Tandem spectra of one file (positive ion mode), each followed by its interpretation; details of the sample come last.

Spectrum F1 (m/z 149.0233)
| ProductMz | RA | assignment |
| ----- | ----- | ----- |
| 65.0389 | 44 | C5H5+ |
| 67.9350 | 32 |  |
| 93.0335 | 40 | C6H5O+ |
| 105.0335 | 155 | C7H5O+ |
| 111.0440 | 24 |  |
| 121.0283 | 203 | C7H5O2+ |
| 121.0387 | 33 |  |
| 126.9719 | 26 |  |
| 130.0287 | 26 |  |
| 149.0232 | 999 | C8H5O3+ precursor |
-> Composition C8H5O3+; not identified further. RT = 10.4 min

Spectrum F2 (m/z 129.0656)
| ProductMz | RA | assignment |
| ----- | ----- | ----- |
| 58.0655 | 84 | C3H8N+ |
| 59.0608 | 999 | C2H7N2+ |
| 60.0448 | 158 | C2H6NO+ |
| 74.0967 | 110 |  |
| 83.0855 | 207 |  |
| 86.0601 | 276 | C4H8NO+ |
| 101.0711 | 131 | C4H9N2O+ |
| 101.1073 | 187 |  |
| 102.0913 | 126 |  |
| 129.0658 | 188 | C5H9N2O2+ precursor |
-> Composition C5H9N2O2+; not identified further. RT = 13.8 min

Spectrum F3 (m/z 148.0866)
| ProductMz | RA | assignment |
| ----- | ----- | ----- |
| 54.9287 | 37 |  |
| 64.9276 | 96 |  |
| 66.0342 | 555 | C4H4N+ |
| 80.9480 | 355 |  |
| 107.0602 | 999 | C6H7N2+ |
| 108.0630 | 52 |  |
| 123.9641 | 412 |  |
| 124.9680 | 247 |  |
| 130.0283 | 89 |  |
| 148.0866 | 629 | C8H10N3+ precursor |
-> Composition C8H10N3+; not identified further. RT = 13.9 min

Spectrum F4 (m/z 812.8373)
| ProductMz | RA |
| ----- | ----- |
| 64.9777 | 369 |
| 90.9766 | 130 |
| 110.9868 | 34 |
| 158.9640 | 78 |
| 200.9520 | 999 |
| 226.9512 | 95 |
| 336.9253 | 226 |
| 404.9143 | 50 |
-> Unassigned. RT = 5.9 min

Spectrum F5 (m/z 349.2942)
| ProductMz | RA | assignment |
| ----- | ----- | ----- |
| 57.0703 | 256 | C4H9+ |
| 71.0857 | 237 | C5H11+ |
| 85.1012 | 216 | C6H13+ |
| 89.0597 | 999 |  |
| 97.1010 | 36 |  |
| 107.0699 | 62 | C4H11O3+ |
| 133.0858 | 326 |  |
| 151.0964 | 78 | C6H15O4+ |
| 195.1223 | 186 | C8H19O5+ |
| 304.2611 | 48 |  |
-> Likely formula C19H40O5 ([M+H]+, ion C19H41O5+). Likely class: Organooxygen compounds. RT = 2.7 min.
Possible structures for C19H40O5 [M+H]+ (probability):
  2-[2-[2-(2-undecoxyethoxy)ethoxy]ethoxy]ethanol, CCCCCCCCCCCOCCOCCOCCOCCO, p=30%
  2-[2-[2-[2-(3-methyldecoxy)ethoxy]ethoxy]ethoxy]ethanol, CCCCCCCC(C)CCOCCOCCOCCOCCO, p=6%
  2-[2-[2-[2-(2-methyldecoxy)ethoxy]ethoxy]ethoxy]ethanol, CCCCCCCCC(C)COCCOCCOCCOCCO, p=5%
  2-[2-[2-[2-(9-methyldecoxy)ethoxy]ethoxy]ethoxy]ethanol, CC(C)CCCCCCCCOCCOCCOCCOCCO, p=4%
  2-[2-[2-[2-(4-methyldecoxy)ethoxy]ethoxy]ethoxy]ethanol, CCCCCCC(C)CCCOCCOCCOCCOCCO, p=3%
  not listed, p=52%

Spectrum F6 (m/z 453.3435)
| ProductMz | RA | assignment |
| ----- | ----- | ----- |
| 87.0440 | 126 | C4H7O2+ |
| 100.1123 | 148 | C6H14N+ |
| 114.0909 | 319 | C6H12NO+ |
| 209.1643 | 512 | C12H21N2O+ |
| 210.1493 | 122 | C12H20NO2+ |
| 226.1910 | 132 | C12H24N3O+ |
| 228.1588 | 129 | C12H22NO3+ |
| 322.2480 | 300 | C18H32N3O2+ |
| 435.3325 | 592 | C24H43N4O3+ |
| 453.3430 | 999 | C24H45N4O4+ precursor |
-> Composition C24H45N4O4+; not identified further. Likely class: Lactams. RT = 2.0 min

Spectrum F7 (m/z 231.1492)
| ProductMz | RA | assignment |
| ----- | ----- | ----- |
| 61.0401 | 58 |  |
| 73.0398 | 233 | C2H5N2O+ |
| 95.0160 | 36 |  |
| 129.0699 | 223 | C10H9+ |
| 143.0854 | 576 | C11H11+ |
| 156.0937 | 36 |  |
| 159.1175 | 98 | C12H15+ |
| 171.1167 | 945 | C13H15+ |
| 172.1203 | 75 |  |
| 231.1496 | 999 | C14H19N2O+ precursor |
-> Likely formula C14H18N2O ([M+H]+, ion C14H19N2O+). RT = 2.2 min.
Possible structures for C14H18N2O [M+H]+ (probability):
  NC1=NC(CCC2(c3ccccc3)CC2)CO1, p=10%
  not listed, p=90%

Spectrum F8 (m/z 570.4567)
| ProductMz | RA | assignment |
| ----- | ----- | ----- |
| 57.0702 | 198 | C4H9+ |
| 66.9943 | 43 |  |
| 71.0857 | 139 | C5H11+ |
| 85.1013 | 88 | C6H13+ |
| 89.0597 | 999 | C4H9O2+ |
| 133.0857 | 750 | C6H13O3+ |
| 177.1122 | 143 | C8H17O4+ |
| 371.2271 | 128 | C16H35O9+ |
-> Likely formula C29H60O9 ([M+NH4]+, ion C29H64NO9+). RT = 2.7 min.
Possible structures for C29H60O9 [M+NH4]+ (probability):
  CCCCCCCCCCCC(C)OCCOCCOCCOCCOCCOCCOCCOCCO, p=26%
  CCCCCCCCCCCCCOCCOCCOCCOCCOCCOCCOCCOCCO, p=14%
  CCCCCCCCCCC(CC)OCCOCCOCCOCCOCCOCCOCCOCCO (in silico), p=4%
  CCCCCCC(CCCCCC)OCCOCCOCCOCCOCCOCCOCCOCCO (in silico), p=3%
  not listed, p=53%

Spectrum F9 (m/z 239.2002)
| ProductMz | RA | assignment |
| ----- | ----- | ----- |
| 73.0651 | 178 | C4H9O+ |
| 81.0699 | 160 | C6H9+ |
| 85.0284 | 192 | C4H5O2+ |
| 95.0854 | 203 | C7H11+ |
| 97.0648 | 221 | C6H9O+ |
| 99.0440 | 355 | C5H7O2+ |
| 139.1114 | 162 | C9H15O+ |
| 155.1068 | 181 | C9H15O2+ |
| 167.1432 | 190 | C11H19O+ |
| 239.2003 | 999 | C15H27O2+ precursor |
-> Composition C15H27O2+; not identified further. RT = 2.6 min

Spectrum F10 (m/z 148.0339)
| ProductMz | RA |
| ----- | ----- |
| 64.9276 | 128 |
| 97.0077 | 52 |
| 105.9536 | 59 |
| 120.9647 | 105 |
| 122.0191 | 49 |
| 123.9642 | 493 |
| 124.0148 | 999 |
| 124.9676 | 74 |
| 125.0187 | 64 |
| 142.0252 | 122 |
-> No annotation. RT = 6.1 min

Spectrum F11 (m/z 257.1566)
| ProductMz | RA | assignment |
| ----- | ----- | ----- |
| 67.0544 | 123 | C5H7+ |
| 77.0055 | 205 | C2H5OS+ |
| 79.0543 | 114 | C6H7+ |
| 81.0701 | 166 | C6H9+ |
| 83.0855 | 104 | C6H11+ |
| 95.0158 | 684 | C2H7O2S+ |
| 95.0853 | 172 | C7H11+ |
| 121.1010 | 125 | C9H13+ |
| 239.1446 | 115 |  |
| 257.1562 | 999 | C14H25O2S+ precursor |
-> The ion is best explained as C14H25O2S+. RT = 2.1 min

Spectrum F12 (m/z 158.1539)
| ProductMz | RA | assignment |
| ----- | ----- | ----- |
| 55.9348 | 29 |  |
| 57.0703 | 102 | C4H9+ |
| 97.0074 | 22 |  |
| 102.0912 | 392 | C5H12NO+ |
| 106.9920 | 25 |  |
| 125.0025 | 44 |  |
| 128.9507 | 24 |  |
| 135.9455 | 17 |  |
| 146.9611 | 20 |  |
| 158.1539 | 999 | C9H20NO+ precursor |
-> Likely formula C9H19NO ([M+H]+, ion C9H20NO+). RT = 2.1 min

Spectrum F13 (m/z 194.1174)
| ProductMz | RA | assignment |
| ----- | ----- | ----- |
| 58.0655 | 169 | C3H8N+ |
| 93.0695 | 19 |  |
| 107.0490 | 31 | C7H7O+ |
| 119.0852 | 20 |  |
| 135.0438 | 553 | C8H7O2+ |
| 135.1168 | 23 | C10H15+ |
| 137.0960 | 26 | C9H13O+ |
| 138.0665 | 19 |  |
| 171.0136 | 22 |  |
| 194.1173 | 999 | C11H16NO2+ precursor |
-> Composition C11H16NO2+; not identified further. RT = 2.1 min.
Possible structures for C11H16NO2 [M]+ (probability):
  (4-carboxyphenyl)methyl-trimethylazanium, C[N+](C)(C)Cc1ccc(C(=O)O)cc1, p=30%
  not listed, p=70%

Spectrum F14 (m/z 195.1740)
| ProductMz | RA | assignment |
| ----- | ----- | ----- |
| 57.0703 | 266 | C4H9+ |
| 83.0491 | 23 |  |
| 91.0572 | 24 |  |
| 95.0492 | 22 |  |
| 113.9635 | 60 |  |
| 131.9739 | 32 |  |
| 139.1115 | 999 | C9H15O+ |
| 140.1149 | 47 |  |
| 167.0698 | 35 |  |
| 195.1740 | 631 | C13H23O+ precursor |
-> Likely formula C13H22O ([M+H]+, ion C13H23O+). RT = 2.6 min

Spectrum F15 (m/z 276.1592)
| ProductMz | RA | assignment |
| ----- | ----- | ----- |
| 57.0702 | 34 | C4H9+ |
| 71.0857 | 14 | C5H11+ |
| 89.0598 | 26 |  |
| 95.0856 | 13 | C7H11+ |
| 202.1219 | 32 | C13H16NO+ |
| 212.0533 | 12 |  |
| 220.0961 | 21 | C12H14NO3+ |
| 260.1312 | 14 |  |
| 261.1350 | 11 | C15H19NO3+• |
| 276.1592 | 999 | C16H22NO3+ precursor |
-> Likely formula C16H21NO3 ([M+H]+, ion C16H22NO3+). RT = 2.5 min

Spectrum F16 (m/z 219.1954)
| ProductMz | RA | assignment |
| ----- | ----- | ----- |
| 55.0546 | 392 | C4H7+ |
| 57.0703 | 656 | C4H9+ |
| 81.0700 | 165 | C6H9+ |
| 89.0597 | 999 |  |
| 101.0962 | 287 | C6H13O+ |
| 107.0702 | 195 | C4H11O3+ |
| 121.1009 | 238 | C9H13+ |
| 135.1167 | 220 | C10H15+ |
| 149.0596 | 177 |  |
| 149.1321 | 168 | C11H17+ |
-> Likely formula C12H26O3 ([M+H]+, ion C12H27O3+). Likely class: Organooxygen compounds. RT = 2.5 min.
Possible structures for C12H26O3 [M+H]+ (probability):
  1-[2-(2-butoxyethoxy)ethoxy]butane, CCCCOCCOCCOCCCC, p=48%
  not listed, p=52%

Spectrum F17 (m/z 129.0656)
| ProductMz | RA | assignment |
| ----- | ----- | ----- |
| 59.0608 | 999 | C2H7N2+ |
| 60.0448 | 183 | C2H6NO+ |
| 74.0966 | 125 |  |
| 83.0856 | 229 |  |
| 86.0602 | 280 | C4H8NO+ |
| 87.0553 | 97 | C3H7N2O+ |
| 101.0710 | 93 | C4H9N2O+ |
| 101.1073 | 158 |  |
| 102.0911 | 139 |  |
| 129.0656 | 223 | C5H9N2O2+ precursor |
-> Composition C5H9N2O2+; not identified further. RT = 5.8 min

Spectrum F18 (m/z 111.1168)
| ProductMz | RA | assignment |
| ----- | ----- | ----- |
| 55.0547 | 304 | C4H7+ |
| 56.9652 | 83 |  |
| 69.0701 | 999 | C5H9+ |
| 70.9420 | 86 |  |
| 79.0180 | 72 |  |
| 83.0493 | 86 |  |
| 88.0041 | 133 |  |
| 88.0230 | 60 |  |
| 89.0017 | 92 |  |
| 97.0096 | 104 |  |
-> Composition C8H15+; not identified further. RT = 2.0 min

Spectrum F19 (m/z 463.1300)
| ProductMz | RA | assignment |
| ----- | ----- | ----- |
| 73.0470 | 136 |  |
| 91.0575 | 258 | C4H11S+ |
| 167.0551 | 318 |  |
| 223.0637 | 687 |  |
| 225.0426 | 619 |  |
| 227.0225 | 89 |  |
| 285.0093 | 119 |  |
| 299.0612 | 999 |  |
| 300.0621 | 196 |  |
| 355.0702 | 197 | C19H13F2N2OS+ |
-> Composition C23H22F3N2O3S+; not identified further. RT = 2.6 min

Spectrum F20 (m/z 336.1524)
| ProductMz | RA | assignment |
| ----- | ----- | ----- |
| 69.0701 | 11 |  |
| 95.0157 | 13 |  |
| 131.0729 | 15 |  |
| 157.0885 | 225 | C11H11N+• |
| 158.0961 | 90 | C11H12N+ |
| 165.0480 | 26 |  |
| 172.1118 | 999 | C12H14N+ |
| 173.1151 | 63 |  |
| 336.1524 | 130 | C20H22N3S+ precursor |
-> Likely formula C20H21N3S ([M+H]+, ion C20H22N3S+). RT = 2.4 min

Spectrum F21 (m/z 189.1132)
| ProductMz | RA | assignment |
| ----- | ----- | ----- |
| 62.9768 | 48 |  |
| 66.0342 | 56 | C4H4N+ |
| 95.0612 | 67 | C5H7N2+ |
| 107.0603 | 999 | C6H7N2+ |
| 114.0915 | 74 |  |
| 148.0867 | 922 | C8H10N3+ |
| 150.8539 | 57 |  |
| 189.1137 | 621 | C10H13N4+ precursor |
-> Composition C10H13N4+; not identified further. RT = 5.9 min

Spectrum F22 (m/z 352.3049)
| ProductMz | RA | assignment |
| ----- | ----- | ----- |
| 57.0704 | 171 | C4H9+ |
| 71.0858 | 285 | C5H11+ |
| 83.0857 | 76 | C6H11+ |
| 85.1012 | 217 | C6H13+ |
| 89.0597 | 999 |  |
| 95.0158 | 146 |  |
| 107.0703 | 90 | C4H11O3+ |
| 133.0858 | 421 |  |
| 195.1226 | 375 | C8H19O5+ |
| 335.2788 | 330 | C18H39O5+ |
-> Likely formula C18H38O5 ([M+NH4]+, ion C18H42NO5+). Likely class: Organooxygen compounds. RT = 2.6 min.
Possible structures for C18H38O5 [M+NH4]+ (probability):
  2-[2-[2-(2-decoxyethoxy)ethoxy]ethoxy]ethanol, CCCCCCCCCCOCCOCCOCCOCCO, p=37%
  2-[2-[2-[2-(8-methylnonoxy)ethoxy]ethoxy]ethoxy]ethanol, CC(C)CCCCCCCOCCOCCOCCOCCO, p=5%
  not listed, p=58%

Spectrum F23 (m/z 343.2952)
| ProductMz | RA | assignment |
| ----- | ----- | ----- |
| 67.0545 | 61 | C5H7+ |
| 77.0054 | 89 |  |
| 81.0699 | 97 | C6H9+ |
| 83.0855 | 47 | C6H11+ |
| 95.0158 | 410 |  |
| 95.0854 | 114 | C7H11+ |
| 109.1010 | 75 | C8H13+ |
| 240.2319 | 999 | C15H30NO+ |
| 241.2354 | 83 |  |
| 325.2555 | 148 |  |
-> Composition C19H39N2O3+; not identified further. RT = 2.3 min

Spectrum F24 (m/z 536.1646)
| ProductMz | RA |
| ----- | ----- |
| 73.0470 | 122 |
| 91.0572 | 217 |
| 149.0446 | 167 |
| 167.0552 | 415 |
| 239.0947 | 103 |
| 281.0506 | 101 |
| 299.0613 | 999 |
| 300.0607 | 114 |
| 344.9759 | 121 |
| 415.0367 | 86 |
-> No annotation. RT = 3.5 min

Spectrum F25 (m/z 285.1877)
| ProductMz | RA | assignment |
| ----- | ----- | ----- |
| 67.0546 | 181 | C5H7+ |
| 77.0055 | 248 | C2H5OS+ |
| 81.0701 | 230 | C6H9+ |
| 93.0702 | 117 | C7H9+ |
| 95.0159 | 598 | C2H7O2S+ |
| 95.0856 | 134 | C7H11+ |
| 107.0489 | 160 | C7H7O+ |
| 121.1009 | 162 | C9H13+ |
| 267.1772 | 155 | C16H27OS+ |
| 285.1885 | 999 | C16H29O2S+ precursor |
-> Precursor ion composition C16H29O2S+; no structure assigned. RT = 2.2 min

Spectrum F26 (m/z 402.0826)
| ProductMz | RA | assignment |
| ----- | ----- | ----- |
| 57.0703 | 76 | C4H9+ |
| 167.9936 | 427 |  |
| 173.0960 | 86 | C12H13O+ |
| 177.0910 | 124 |  |
| 302.0286 | 100 |  |
| 355.6759 | 76 |  |
| 358.0927 | 999 |  |
| 359.0962 | 114 |  |
| 384.0716 | 328 | C16H14F3N3O3P+ |
| 402.0824 | 295 | C16H16F3N3O4P+ precursor |
-> Formula only (level 4): C16H15F3N3O4P, [M+H]+. RT = 2.1 min

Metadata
Mass spectrometer: Q Exactive
Run type: blank
Method: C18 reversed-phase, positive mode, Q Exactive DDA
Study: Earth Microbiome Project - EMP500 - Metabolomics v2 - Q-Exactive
